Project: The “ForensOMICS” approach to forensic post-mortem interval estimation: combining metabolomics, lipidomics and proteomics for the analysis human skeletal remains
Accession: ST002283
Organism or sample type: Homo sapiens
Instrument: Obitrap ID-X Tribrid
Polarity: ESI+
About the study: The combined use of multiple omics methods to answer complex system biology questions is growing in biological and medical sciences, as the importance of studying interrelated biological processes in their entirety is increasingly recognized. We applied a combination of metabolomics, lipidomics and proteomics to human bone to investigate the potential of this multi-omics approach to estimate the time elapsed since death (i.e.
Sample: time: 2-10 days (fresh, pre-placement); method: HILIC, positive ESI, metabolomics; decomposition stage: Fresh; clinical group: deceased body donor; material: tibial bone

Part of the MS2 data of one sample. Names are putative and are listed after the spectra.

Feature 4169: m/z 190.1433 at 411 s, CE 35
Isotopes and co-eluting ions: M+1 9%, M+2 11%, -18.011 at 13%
Vs (over 50%): [95.0851 [C7H11+ (loss of C2H9NO3)]; 112.1116 [C7H14N+ (loss of C2H6O3)]; 130.1221 [C7H16NO+ (loss of C2H4O2)]]
S (20 to 50%): [69.0695 [C5H9+]; 88.0389 [C3H6NO2+]; 172.1326 [C9H18NO2+ (loss of H2O)]]
M (5 to 20%): [55.0540 [C4H7+]; 56.0492 [C3H6N+]; 67.0539 [C5H7+]; 70.0648 [C4H8N+]; 71.0488 [C4H7O+]; 109.1007 [C8H13+ (loss of CH7NO3)]; 126.1272 [C8H16N+ (loss of CH2O2 + H2O)]; 137.0955 [C9H13O+ (loss of 2 H2O + NH3)]; 154.1221 [C9H16NO+ (loss of 2 H2O)]; 190.1432 [precursor]]
W (up to 5%): [93.0695 [C7H9+ (loss of C2H11NO3)]]
Feature 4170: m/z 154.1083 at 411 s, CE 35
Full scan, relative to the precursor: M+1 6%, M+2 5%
Vs (over 50%): [70.0647 [C4H8N+ (loss of C2H4N4)]; 85.0504; 154.1082 [precursor]]
M (5 to 20%): [68.0239; 112.0863 [C5H10N3+ (loss of CH2N2)]]
W (up to 5%): [137.0817 [C6H9N4+ (loss of NH3)]]
Feature 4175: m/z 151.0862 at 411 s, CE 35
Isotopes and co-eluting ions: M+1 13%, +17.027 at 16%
Vs (over 50%): [151.0860 [precursor]]
M (5 to 20%): [68.0490 [C4H6N+ (loss of C4H5NO)]; 89.0594; 95.0598 [C5H7N2+ (loss of C3H4O)]; 123.0549 [C6H7N2O+ (loss of C2H4)]]
W (up to 5%): [78.0335 [C5H4N+ (loss of C3H7NO)]]
Feature 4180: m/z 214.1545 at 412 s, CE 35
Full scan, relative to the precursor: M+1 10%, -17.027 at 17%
Vs (over 50%): [70.0648 [C4H8N+]]
S (20 to 50%): [169.1330 [C9H17N2O+ (loss of CH3NO)]]
W (up to 5%): [72.0804 [C4H10N+]]
Feature 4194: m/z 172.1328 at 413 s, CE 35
Vs (over 50%): [70.0648 [C4H8N+]]
M (5 to 20%): [112.0864; 112.1115 [C7H14N+ (loss of C2H4O2)]]
Feature 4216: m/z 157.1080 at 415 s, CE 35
Vs (over 50%): [98.0596 [C5H8NO+ (loss of CH5N3)]]
S (20 to 50%): [60.0553]
M (5 to 20%): [53.0383 [C4H5+]; 55.0540 [C4H7+]; 70.0648 [C4H8N+ (loss of C2H5N3O)]; 81.0332; 157.1078 [precursor]]
Feature 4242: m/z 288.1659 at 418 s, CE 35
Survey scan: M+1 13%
Vs (over 50%): [70.0648 [C4H8N+]; 172.1075 [C7H14N3O2+]; 288.1657 [precursor]]
S (20 to 50%): [130.0857 [C6H12NO2+]]
M (5 to 20%): [57.9977; 70.9861; 72.0440 [C3H6NO+]; 95.0598 [C5H7N2+]; 98.0597 [C5H8NO+]; 112.0865 [C5H10N3+]; 126.8365; 158.0802 [C7H12NO3+]; 202.9102; 229.1169 [C10H17N2O4+ (loss of CH5N3)]; 243.1439 [C10H19N4O3+ (loss of CH3NO)]; 254.1125; 268.1836; 270.1550 [C11H20N5O3+ (loss of H2O)]]
Feature 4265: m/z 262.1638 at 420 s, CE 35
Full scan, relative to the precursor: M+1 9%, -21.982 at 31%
Vs (over 50%): [85.0280 [C4H5O2+]; 262.1641 [precursor]]
M (5 to 20%): [59.0488 [C3H7O+]; 60.0805 [C3H10N+]; 83.0016; 118.9754; 145.0492 [C6H9O4+]]
Feature 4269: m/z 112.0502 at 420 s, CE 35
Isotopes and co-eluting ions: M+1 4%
Vs (over 50%): [95.0235 [C4H3N2O+ (loss of NH3)]; 112.0500 [precursor]]
M (5 to 20%): [67.0287 [C3H3N2+ (loss of CH3NO)]; 68.0127 [C3H2NO+ (loss of CH4N2)]; 69.0444 [C3H5N2+ (loss of HNCO)]; 94.0395 [C4H4N3+ (loss of H2O)]]
W (up to 5%): [52.0179 [C3H2N+ (loss of CH4N2O)]; 70.0648]
Feature 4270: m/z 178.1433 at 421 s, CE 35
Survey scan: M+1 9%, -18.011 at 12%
Vs (over 50%): [178.1432 [precursor]]
S (20 to 50%): [72.0804 [C4H10N+]; 102.0909 [C5H12NO+ (loss of C3H8O2)]; 116.1065 [C6H14NO+ (loss of C2H6O2)]; 134.1170 [C6H16NO2+ (loss of C2H4O)]]
M (5 to 20%): [58.0648 [C3H8N+]; 70.0647 [C4H8N+]; 91.0538 [C7H7+ (loss of CH13NO3)]; 119.0486]
W (up to 5%): [70.0090; 88.0211; 88.0753 [C4H10NO+ (loss of C4H10O2)]; 118.0859 [C5H12NO2+ (loss of C3H8O)]; 132.1014 [C6H14NO2+ (loss of C2H6O)]; 157.0114]
Feature 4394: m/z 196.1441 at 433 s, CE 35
Vs (over 50%): [196.1438 [precursor]]
S (20 to 50%): [153.1016 [C8H13N2O+ (loss of C2H5N)]]
M (5 to 20%): [113.0704 [C5H9N2O+ (loss of C5H9N)]; 178.1334 [C10H16N3+ (loss of H2O)]]
W (up to 5%): [58.9970; 70.0648 [C4H8N+]; 94.9797; 109.0757 [C6H9N2+ (loss of C4H9NO)]; 121.8762; 179.1168 [C10H15N2O+ (loss of NH3)]]
Feature 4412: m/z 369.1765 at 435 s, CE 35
Vs (over 50%): [70.0648 [C4H8N+]; 98.0597 [C5H8NO+]; 116.0701 [C5H10NO2+]; 126.0544 [C6H8NO2+]; 173.0913 [C7H13N2O3+]; 197.0912 [C9H13N2O3+]]
S (20 to 50%): [169.0966 [C8H13N2O2+]; 182.9534; 185.9372; 254.1119 [C11H16N3O4+]]
M (5 to 20%): [117.1098]
Feature 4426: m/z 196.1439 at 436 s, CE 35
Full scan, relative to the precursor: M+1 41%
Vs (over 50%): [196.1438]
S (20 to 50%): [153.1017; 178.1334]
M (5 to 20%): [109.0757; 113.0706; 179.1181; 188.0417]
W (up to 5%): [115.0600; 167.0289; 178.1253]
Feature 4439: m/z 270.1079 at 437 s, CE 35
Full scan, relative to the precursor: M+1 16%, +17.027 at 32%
Vs (over 50%): [114.0545 [C5H8NO2+]; 142.0492 [C6H8NO3+]]
S (20 to 50%): [171.0757 [C7H11N2O3+ (loss of C4H5NO2)]; 199.0707 [C8H11N2O4+ (loss of C3H5NO)]]
M (5 to 20%): [88.0375; 138.9936; 168.1994; 199.8165; 250.0925]
Feature 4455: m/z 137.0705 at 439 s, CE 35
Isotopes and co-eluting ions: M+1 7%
Vs (over 50%): [137.0704 [precursor]]
S (20 to 50%): [94.0647 [C6H8N+ (loss of HNCO)]]
M (5 to 20%): [96.0439 [C5H6NO+ (loss of C2H3N)]; 110.0596 [C6H8NO+ (loss of HCN)]]
W (up to 5%): [53.0383 [C4H5+ (loss of C3H4N2O)]; 65.0383 [C5H5+ (loss of C2H4N2O)]; 67.0539 [C5H7+ (loss of C2H2N2O)]; 78.0335 [C5H4N+ (loss of C2H5NO)]; 93.0569]
Feature 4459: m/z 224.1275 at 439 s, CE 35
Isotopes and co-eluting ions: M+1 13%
Vs (over 50%): [60.0805 [C3H10N+]; 123.0435 [C7H7O2+]; 165.0540 [C9H9O3+ (loss of C3H9N)]]
S (20 to 50%): [95.0487 [C6H7O+]; 119.0486 [C8H7O+]; 147.0433 [C9H7O2+ (loss of C3H11NO)]; 224.1275 [precursor]]
M (5 to 20%): [91.0539 [C7H7+]; 109.9086; 121.1536]
Feature 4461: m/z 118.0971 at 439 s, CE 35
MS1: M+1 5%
Vs (over 50%): [58.0648 [C3H8N+ (loss of CH4N2O)]; 76.0753 [C3H10NO+ (loss of CH2N2)]; 118.0970 [precursor]]
M (5 to 20%): [57.0444 [C2H5N2+ (loss of C2H7NO)]; 59.0488 [C3H7O+ (loss of CH5N3)]; 59.0727]
Feature 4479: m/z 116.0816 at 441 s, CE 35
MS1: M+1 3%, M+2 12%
Vs (over 50%): [98.0708 [C4H8N3+ (loss of H2O)]; 116.0813 [precursor]]
S (20 to 50%): [60.0553]
M (5 to 20%): [56.0492 [C3H6N+ (loss of CH4N2O)]; 57.0332 [C3H5O+ (loss of CH5N3)]; 69.0444; 72.0553; 74.0597 [C3H8NO+ (loss of CH2N2)]]
W (up to 5%): [55.0288]
Feature 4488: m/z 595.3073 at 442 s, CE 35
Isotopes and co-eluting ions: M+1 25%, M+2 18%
Vs (over 50%): [136.0752 [C8H10NO+]]
S (20 to 50%): [223.1070 [C11H15N2O3+]; 475.2177]
M (5 to 20%): [89.0593 [C4H9O2+]; 239.1019; 251.1013 [C12H15N2O4+]; 302.8613; 326.1340 [C14H20N3O6+]; 429.2129; 447.2228 [C22H31N4O6+]; 457.2086; 465.2065 [C20H29N6O7+]]
W (up to 5%): [109.9378; 140.9566; 167.8550; 338.1117; 346.9908; 539.1202]
Feature 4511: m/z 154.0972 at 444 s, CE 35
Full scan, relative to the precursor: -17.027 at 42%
Vs (over 50%): [95.0600 [C5H7N2+ (*CCc1cnc[nH]1)]]
M (5 to 20%): [68.0492 [C4H6N+ (loss of C3H6N2O)]; 112.0864 [C5H10N3+ (loss of C2H2O)]; 136.0864 [C7H10N3+ (loss of H2O)]; 154.0969 [precursor]]
Feature 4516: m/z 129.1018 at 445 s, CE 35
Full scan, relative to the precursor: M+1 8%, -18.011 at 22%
Vs (over 50%): [72.0804 [C4H10N+ (loss of C2H3NO)]]
S (20 to 50%): [129.1017 [precursor]]
Feature 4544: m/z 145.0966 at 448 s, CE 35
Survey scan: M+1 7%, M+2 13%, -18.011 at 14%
Vs (over 50%): [86.0596 [C4H8NO+ (loss of C2H5NO)]; 87.0436 [C4H7O2+ (loss of C2H6N2)]]
S (20 to 50%): [60.0553; 100.1116]
M (5 to 20%): [55.0539 [C4H7+ (loss of C2H6N2O2)]; 69.0332 [C4H5O+ (loss of C2H8N2O)]; 87.0630; 104.0701 [C4H10NO2+ (loss of C2H3N)]; 111.0548 [C5H7N2O+ (loss of CH6O)]; 128.0813]
W (up to 5%): [62.9287]
Feature 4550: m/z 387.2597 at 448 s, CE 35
Vs (over 50%): [72.0804 [C4H10N+]; 171.1486 [C9H19N2O+]]
S (20 to 50%): [199.1433 [C10H19N2O2+]]
M (5 to 20%): [70.0648 [C4H8N+]; 120.9345; 132.0572; 132.1013 [C6H14NO2+]; 139.1230 [C8H15N2+]; 189.1229 [C8H17N2O3+]; 341.0678]
Feature 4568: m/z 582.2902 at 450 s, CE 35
Vs (over 50%): [215.1382 [C10H19N2O3+]; 272.1597 [C12H22N3O4+]; 282.2783]
S (20 to 50%): [89.0592; 120.0802 [C8H10N+]; 127.0861 [C6H11N2O+]; 136.0752 [C8H10NO+]; 155.0809 [C7H11N2O2+]; 283.1441; 537.5338]
M (5 to 20%): [87.0436 [C4H7O2+]; 104.9886; 133.0853; 217.8446; 261.0837; 330.1768 [C15H26N2O6+•]; 344.3253; 475.8039; 582.2895 [precursor]]
Feature 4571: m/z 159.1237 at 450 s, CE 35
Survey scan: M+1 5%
Vs (over 50%): [100.0752 [C5H10NO+ (loss of CH5N3)]]
S (20 to 50%): [142.0970 [C6H12N3O+ (loss of NH3)]; 159.1235 [precursor]]
M (5 to 20%): [55.0539; 58.0284 [C2H4NO+]; 60.0553; 72.0804 [C4H10N+ (loss of C2H5N3O)]; 99.0912 [C5H11N2+ (loss of CH4N2O)]; 117.1018 [C5H13N2O+ (loss of CH2N2)]]

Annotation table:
4169 (190.1433): Composition C9H20NO3+; not identified further. Likely class: Carboxylic acids and derivatives.
4170 (154.1083): C6H12N5+; most likely C6H11N5 as [M+H]+. No structure assigned.
Ranked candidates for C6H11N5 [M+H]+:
  6-propyl-1,3,5-triazine-2,4-diamine, CCCc1nc(N)nc(N)n1, p=6%
  6-propan-2-yl-1,3,5-triazine-2,4-diamine, CC(C)c1nc(N)nc(N)n1, p=5%
  something else, p=89%
4175 (151.0862): Composition C8H11N2O+; not identified further.
Ranked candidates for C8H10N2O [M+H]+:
  7,8-Dihydro-3-methylpyrrolo[1,2-a]pyrimidin-2(6H)-one, Cc1cn2c(nc1=O)CCC2, p=37%
  Cc1nccnc1C1OC1C (in silico), p=5%
  2-methyl-5-prop-2-enyl-1H-pyrimidin-6-one, C=CCc1cnc(C)[nH]c1=O, p=4%
  something else, p=54%
4180 (214.1545): C10H20N3O2+; most likely C10H19N3O2 as [M+H]+. No structure assigned. Likely class: Carboxylic acids and derivatives.
4194 (172.1328): C9H18NO2+; most likely C9H17NO2 as [M+H]+. No structure assigned.
Ranked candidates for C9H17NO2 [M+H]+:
  1-[2-(2-hydroxypropyl)pyrrolidin-1-yl]ethanone, CC(=O)N1CCCC1CC(C)O, p=12%
  something else, p=88%
4216 (157.1080): C6H13N4O+; most likely C6H12N4O as [M+H]+. No structure assigned.
4242 (288.1659): C11H22N5O4+; most likely C11H21N5O4 as [M+H]+. No structure assigned. Likely class: Carboxylic acids and derivatives.
4265 (262.1638): acylcarnitine; CAR 5:0;O; C12H23NO5; [M+H]+.
4269 (112.0502): Putatively Cytosine (C4H5N3O, [M+H]+): Nc1ccnc(=O)[nH]1. (Diazines)
4270 (178.1433): Composition C8H20NO3+; not identified further. Likely class: Organonitrogen compounds.
4394 (196.1441): C10H18N3O+; most likely C10H17N3O as [M+H]+. No structure assigned.
4412 (369.1765): C16H25N4O6+; most likely C16H24N4O6 as [M+H]+. No structure assigned.
Ranked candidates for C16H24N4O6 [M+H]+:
  CC(NC(=O)C1CCCN1C=O)C(=O)NCC(=O)N1CCCC1C(=O)O (in silico), p=22%
  something else, p=78%
4426 (196.1439): No annotation.
4439 (270.1079): Composition C11H16N3O5+; not identified further.
4455 (137.0705): [M]+ of 1-Methylnicotinamide (C7H9N2O); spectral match. C[n+]1cccc(C(N)=O)c1. Class: Organoheterocyclic compounds > Pyridines and derivatives.
4459 (224.1275): Composition C12H18NO3+; not identified further. Likely class: Carboxylic acids and derivatives.
4461 (118.0971): C4H12N3O+; most likely C4H11N3O as [M+H]+. No structure assigned. Likely class: Organonitrogen compounds.
Ranked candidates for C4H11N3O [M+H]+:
  2-(3-hydroxypropyl)guanidine, N=C(N)NCCCO, p=44%
  something else, p=56%
4479 (116.0816): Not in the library, but it fragments like 3-Guanidinopropionic acid (N=C(N)NCCC(=O)O) offset by -15.9949 = -O. So [M+H]+ of C4H9N3O. Treat the relationship as a lead only.
4488 (595.3073): C27H43N6O9+; most likely C27H39N5O9 as [M+NH4]+. No structure assigned. Likely class: Polypeptides.
4511 (154.0972): Neutral formula C7H11N3O ([M+H]+); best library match N-Acetylhistamine, SMILES CC(O)=NCCc1cnc[nH]1. (Organic acids and derivatives > Carboxylic acids and derivatives)
4516 (129.1018): Composition C6H13N2O+; not identified further.
4544 (145.0966): C6H13N2O2+; most likely C6H12N2O2 as [M+H]+. No structure assigned. Likely class: Carboxylic acids and derivatives.
Ranked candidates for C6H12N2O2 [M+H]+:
  CC(N)=NCCCC(=O)O (in silico), p=22%
  something else, p=78%
4550 (387.2597): C18H35N4O5+; most likely C18H34N4O5 as [M+H]+. No structure assigned. Likely class: Polypeptides.
4568 (582.2902): C30H40N5O7+; most likely C30H39N5O7 as [M+H]+. No structure assigned. Likely class: Polypeptides.
Ranked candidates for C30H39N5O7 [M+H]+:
  CC(C)C(NC(=O)C1CCCN1C(=O)CNC(=O)C(Cc1ccc(O)cc1)NC(=O)C(N)Cc1ccccc1)C(=O)O, p=30%
  CC(C)C(NC(=O)C1CCCN1C(=O)CNC(=O)C(Cc1ccccc1)NC(=O)C(N)Cc1ccc(O)cc1)C(=O)O (in silico), p=8%
  something else, p=62%
4571 (159.1237): Level 3: related to the [M+H]+ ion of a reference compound, CCCCC(=O)NCCCCN=C(N)N, with -C4H8 (-56.0626 Da). Formula C6H14N4O, [M+H]+. The scaffold is a hypothesis.
